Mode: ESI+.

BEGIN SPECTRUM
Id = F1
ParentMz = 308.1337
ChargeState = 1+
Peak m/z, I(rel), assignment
129.055, 100, C6H9O3+
127.039, 50, C6H7O3+
99.044, 26, C5H7O2+
273.096, 24, C12H17O7+ loss of H2O + NH3
111.044, 20, C6H7O2+
97.028, 19, C5H5O2+
145.050, 14, C6H9O4+
128.071, 14, 
188.092, 13, C8H14NO4+
117.055, 12, C5H9O3+
255.087, 11, C12H15O6+ loss of 2 H2O + NH3
156.066, 9, C7H10NO3+
244.082, 6, C10H14NO6+ loss of C2H8O2
83.049, 6, C5H7O+
END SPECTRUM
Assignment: Likely formula C12H18O8 ([M+NH4]+, ion C12H22NO8+). RT = 200 s

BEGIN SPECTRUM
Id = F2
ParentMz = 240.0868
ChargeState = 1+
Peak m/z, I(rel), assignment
212.092, 100, C10H14NO4+ loss of CO
166.086, 70, C9H12NO2+ loss of C2H2O3
240.087, 46, C11H14NO5+ precursor
195.123, 22, 
130.050, 9, C5H8NO3+
162.091, 9, C10H12NO+ loss of CH2O4
89.060, 9, C4H9O2+
194.045, 8, C9H8NO4+ loss of C2H6O
144.081, 7, C10H10N+ loss of CH4O5
120.081, 6, C8H10N+
194.081, 6, C10H12NO3+ loss of CH2O2
133.086, 6, 
138.092, 6, C8H12NO+
84.045, 6, C4H6NO+
END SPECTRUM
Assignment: Ion formula C11H14NO5+; adduct and structure open. RT = 207 s

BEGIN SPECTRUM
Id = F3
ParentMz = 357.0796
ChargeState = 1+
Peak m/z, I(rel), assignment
357.080, 100, C13H18NaO10+ precursor
229.032, 13, C7H10NaO7+
151.037, 11, C6H8NaO3+
141.016, 4, C4H6NaO4+
297.058, 4, C11H14NaO8+ loss of C2H4O2
130.050, 2, 
147.076, 1, 
339.067, 1, C13H16NaO9+ loss of H2O
183.113, 1, 
241.068, 1, C9H14NaO6+
140.008, 1, 
225.081, 1, 
84.044, 1, 
239.053, 1, C9H12NaO6+
END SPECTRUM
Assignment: Likely formula C13H18O10 ([M+Na]+, ion C13H18NaO10+). Likely class: Carboxylic acids and derivatives. RT = 208 s

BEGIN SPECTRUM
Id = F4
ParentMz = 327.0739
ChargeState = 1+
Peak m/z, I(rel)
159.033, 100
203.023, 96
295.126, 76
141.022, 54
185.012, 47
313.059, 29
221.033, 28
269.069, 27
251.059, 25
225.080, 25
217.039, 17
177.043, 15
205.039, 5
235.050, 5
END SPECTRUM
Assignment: Unassigned. RT = 210 s

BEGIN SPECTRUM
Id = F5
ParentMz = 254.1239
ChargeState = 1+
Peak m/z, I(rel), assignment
129.018, 100, C5H5O4+
111.008, 44, C5H3O3+
101.023, 12, C4H5O3+
101.060, 12, C5H9O2+
83.013, 10, C4H3O2+
147.029, 9, 
237.097, 5, C9H17O7+ loss of NH3
119.034, 5, C4H7O4+
231.015, 4, 
147.065, 4, 
END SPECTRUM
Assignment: Likely formula C9H16O7 ([M+NH4]+, ion C9H20NO7+). RT = 211 s

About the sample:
Organism: Serratia plymuthica
Acquired on: Q-Exactive
Preparation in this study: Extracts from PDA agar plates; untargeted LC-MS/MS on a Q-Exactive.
Treatment: monoculture
Medium: PDA agar
Title: Fusarium - Serratia Interaction
MassIVE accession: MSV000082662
